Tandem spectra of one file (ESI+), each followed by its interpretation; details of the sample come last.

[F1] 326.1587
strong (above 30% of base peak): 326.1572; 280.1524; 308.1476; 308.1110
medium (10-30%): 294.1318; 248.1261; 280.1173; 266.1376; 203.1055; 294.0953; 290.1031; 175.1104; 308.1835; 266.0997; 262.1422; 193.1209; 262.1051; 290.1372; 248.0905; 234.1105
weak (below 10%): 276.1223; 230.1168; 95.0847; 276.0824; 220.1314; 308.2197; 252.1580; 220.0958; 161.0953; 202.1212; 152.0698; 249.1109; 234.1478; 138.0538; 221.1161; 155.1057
Ion C16H24NO6+, likely [M+H]+ of C16H23NO6; structure open. Likely class: Carboxylic acids and derivatives. (p = 0.93). tR 229 s.

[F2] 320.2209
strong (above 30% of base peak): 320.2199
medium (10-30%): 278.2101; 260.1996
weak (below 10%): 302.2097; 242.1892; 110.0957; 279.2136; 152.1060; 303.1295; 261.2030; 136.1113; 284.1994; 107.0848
Assigned ions: 302.2097 C19H28NO2+, 278.2101 C17H28NO2+, 260.1996 C17H26NO+. The ion is C19H30NO3+. (p = 1.00). tR 233 s.

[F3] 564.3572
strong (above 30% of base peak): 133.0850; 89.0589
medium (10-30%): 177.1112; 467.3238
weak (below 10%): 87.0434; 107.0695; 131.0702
Fragments: 177.1112 C8H17O4+, 133.0850 C6H13O3+, 131.0702 C6H11O3+, 89.0589 C4H9O2+, 87.0434 C4H7O2+. Level 3: C24H50O13 | [M+NH4]+ | dodecaethylene glycol or isomer | C(O)COCCOCCOCCOCCOCCOCCOCCOCCOCCOCCOCCO. Compound class: Organic oxygen compounds / Organooxygen compounds. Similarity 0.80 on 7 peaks. tR 242 s.

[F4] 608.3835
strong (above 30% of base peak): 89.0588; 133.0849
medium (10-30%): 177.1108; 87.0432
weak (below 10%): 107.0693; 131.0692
C26H54O14, [M+NH4]+: HO-PEG13-OH or an isomer (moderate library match). OCCOCCOCCOCCOCCOCCOCCOCCOCCOCCOCCOCCOCCO. tR 251 s.

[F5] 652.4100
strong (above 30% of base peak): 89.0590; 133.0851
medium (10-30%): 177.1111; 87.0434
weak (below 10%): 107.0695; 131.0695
Peaks explained: 177.1111 C8H17O4+, 133.0851 C6H13O3+, 89.0590 C4H9O2+, 87.0434 C4H7O2+. Level 3: C28H58O15 | [M+NH4]+ | HO-PEG14-OH or isomer | OCCOCCOCCOCCOCCOCCOCCOCCOCCOCCOCCOCCOCCOCCO. tR 257 s.

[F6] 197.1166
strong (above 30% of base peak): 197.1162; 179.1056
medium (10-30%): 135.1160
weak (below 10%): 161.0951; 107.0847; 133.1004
[M+H]+ of Loliolide (C11H16O3); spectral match. CC1(C)CC(O)CC2(C)OC(=O)C=C12. Class: Benzofurans. tR 259 s.

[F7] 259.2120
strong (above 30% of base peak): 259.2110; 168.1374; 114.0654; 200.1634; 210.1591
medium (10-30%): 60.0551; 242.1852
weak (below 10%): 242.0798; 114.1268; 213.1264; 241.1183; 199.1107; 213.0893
Fragments: 210.1591 C11H20N3O+, 200.1634 C11H22NO2+, 168.1374 C10H18NO+, 114.0654 C4H8N3O+. Ion C12H27N4O2+, likely [M+H]+ of C12H26N4O2; structure open. Likely class: Carboxylic acids and derivatives. (p = 0.80). tR 264 s.

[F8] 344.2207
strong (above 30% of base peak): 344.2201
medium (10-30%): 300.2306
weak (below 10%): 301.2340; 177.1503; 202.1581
The ion is C21H30NO3+. Likely class: Pyridines and derivatives. (p = 1.00). tR 267 s.
Chance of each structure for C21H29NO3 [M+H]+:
  CCc1cc(CCC2(C3CCCC3)CC(=O)CC(=O)O2)cc(CC)n1: 30%
  other: 70%

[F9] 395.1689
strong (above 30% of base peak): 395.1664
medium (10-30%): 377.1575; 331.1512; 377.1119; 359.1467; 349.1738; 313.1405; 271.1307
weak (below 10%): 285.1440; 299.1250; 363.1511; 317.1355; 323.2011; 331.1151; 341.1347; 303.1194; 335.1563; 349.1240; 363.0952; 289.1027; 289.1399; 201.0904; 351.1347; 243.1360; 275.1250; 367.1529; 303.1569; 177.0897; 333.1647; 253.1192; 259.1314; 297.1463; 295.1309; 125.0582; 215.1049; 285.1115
Ion C20H27O8+, likely [M+H]+ of C20H26O8; structure open. (p = 0.92). tR 277 s.

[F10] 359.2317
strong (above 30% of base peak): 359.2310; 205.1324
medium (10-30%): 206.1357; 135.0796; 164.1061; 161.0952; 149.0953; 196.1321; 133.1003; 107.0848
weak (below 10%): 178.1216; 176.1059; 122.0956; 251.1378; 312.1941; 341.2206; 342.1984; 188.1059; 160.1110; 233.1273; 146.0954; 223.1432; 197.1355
Fragments: 205.1324 C12H17N2O+, 196.1321 C11H18NO2+, 164.1061 C10H14NO+, 161.0952 C11H13O+, 149.0953 C10H13O+, 135.0796 C9H11O+. The ion is C21H31N2O3+. (p = 0.93). tR 281 s.

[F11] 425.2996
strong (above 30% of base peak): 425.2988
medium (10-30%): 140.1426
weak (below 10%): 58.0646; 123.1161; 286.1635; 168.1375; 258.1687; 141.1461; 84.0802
Ion C23H41N2O5+, likely [M+H]+ of C23H40N2O5; structure open. (p = 0.87). tR 293 s.
Chance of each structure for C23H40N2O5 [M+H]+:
  CC1(C)CC(OC(=O)C(CC=O)C(=O)OC2CC(C)(C)NC(C)(C)C2)CC(C)(C)N1: 12%
  CC(=O)C(C(=O)OC1CC(C)(C)NC(C)(C)C1)C(=O)OC1CC(C)(C)NC(C)(C)C1: 11%
  CC1(C)CC(OC(=O)CCC(=O)OC2CC(C)(C)N(C=O)C(C)(C)C2)CC(C)(C)N1 (in silico): 11%
  other: 66%

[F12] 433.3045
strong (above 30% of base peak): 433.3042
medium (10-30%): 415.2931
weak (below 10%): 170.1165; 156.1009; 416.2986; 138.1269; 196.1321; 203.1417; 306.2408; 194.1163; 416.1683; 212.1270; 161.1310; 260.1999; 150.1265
The ion is C25H41N2O4+. (p = 0.99). tR 297 s.

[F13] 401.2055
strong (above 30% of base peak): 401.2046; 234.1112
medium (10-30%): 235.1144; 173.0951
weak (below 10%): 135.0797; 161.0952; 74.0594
Peaks explained: 234.1112 C13H16NO3+, 173.0951 C12H13O+, 135.0797 C9H11O+. Ion C22H29N2O5+, likely [M+H]+ of C22H28N2O5; structure open. (p = 0.86). tR 311 s.
Chance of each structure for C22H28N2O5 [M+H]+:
  CC(Cc1ccc(OCC2CNC(=O)O2)cc1)NCC(O)COc1ccccc1 (in silico): 20%
  other: 80%

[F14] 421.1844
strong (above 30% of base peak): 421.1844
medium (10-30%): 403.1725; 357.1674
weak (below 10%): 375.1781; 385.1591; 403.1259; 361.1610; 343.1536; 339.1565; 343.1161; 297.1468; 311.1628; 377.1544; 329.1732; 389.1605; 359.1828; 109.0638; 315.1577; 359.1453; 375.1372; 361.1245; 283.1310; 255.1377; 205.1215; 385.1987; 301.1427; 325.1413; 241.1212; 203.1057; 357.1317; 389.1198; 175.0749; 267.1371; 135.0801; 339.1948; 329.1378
Ion C22H29O8+, likely [M+H]+ of C22H28O8; structure open. (p = 0.76). tR 322 s.

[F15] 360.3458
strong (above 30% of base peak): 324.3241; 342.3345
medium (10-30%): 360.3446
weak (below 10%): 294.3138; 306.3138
Main product ions: 342.3345 C21H44NO2+, 324.3241 C21H42NO+, 294.3138 C20H40N+. Ion C21H46NO3+, likely [M+H]+ of C21H45NO3; structure open. (p = 0.98). tR 331 s.

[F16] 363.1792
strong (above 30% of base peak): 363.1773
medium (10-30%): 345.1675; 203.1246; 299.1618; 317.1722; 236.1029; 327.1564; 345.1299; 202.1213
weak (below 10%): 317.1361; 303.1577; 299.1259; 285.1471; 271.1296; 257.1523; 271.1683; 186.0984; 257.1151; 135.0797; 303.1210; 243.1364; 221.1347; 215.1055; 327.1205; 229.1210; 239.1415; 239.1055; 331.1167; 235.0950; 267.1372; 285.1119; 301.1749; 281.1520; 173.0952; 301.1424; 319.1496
Ion C20H27O6+, likely [M+H]+ of C20H26O6; structure open. (p = 0.91). tR 334 s.

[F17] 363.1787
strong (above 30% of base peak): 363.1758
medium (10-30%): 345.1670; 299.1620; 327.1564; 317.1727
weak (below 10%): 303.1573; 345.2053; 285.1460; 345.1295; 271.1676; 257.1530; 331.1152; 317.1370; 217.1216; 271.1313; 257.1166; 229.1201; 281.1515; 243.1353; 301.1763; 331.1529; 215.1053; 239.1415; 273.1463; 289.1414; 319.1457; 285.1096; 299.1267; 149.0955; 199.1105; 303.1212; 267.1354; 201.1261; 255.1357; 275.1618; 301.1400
Peaks explained: 345.1670 C20H25O5+, 327.1564 C20H23O4+, 299.1620 C19H23O3+. Ion C20H27O6+, likely [M+H]+ of C20H26O6; structure open. (p = 0.96). tR 359 s.

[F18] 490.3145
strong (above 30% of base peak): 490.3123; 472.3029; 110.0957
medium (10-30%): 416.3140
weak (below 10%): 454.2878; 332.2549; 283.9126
Peaks explained: 472.3029 C28H42NO5+, 416.3140 C26H42NO3+, 110.0957 C7H12N+. The ion is C28H44NO6+. (p = 1.00). tR 361 s.
Chance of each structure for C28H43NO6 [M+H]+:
  Borrelidin, CC1CC(C)CC(C)C(O)C(C#N)=CC=CCC(C2CCCC2C(=O)O)OC(=O)CC(O)C(C)C1: 14%
  other: 86%

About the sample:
Source given for the study: environmental samples
MS platform: LTQ Orbitrap Elite
Study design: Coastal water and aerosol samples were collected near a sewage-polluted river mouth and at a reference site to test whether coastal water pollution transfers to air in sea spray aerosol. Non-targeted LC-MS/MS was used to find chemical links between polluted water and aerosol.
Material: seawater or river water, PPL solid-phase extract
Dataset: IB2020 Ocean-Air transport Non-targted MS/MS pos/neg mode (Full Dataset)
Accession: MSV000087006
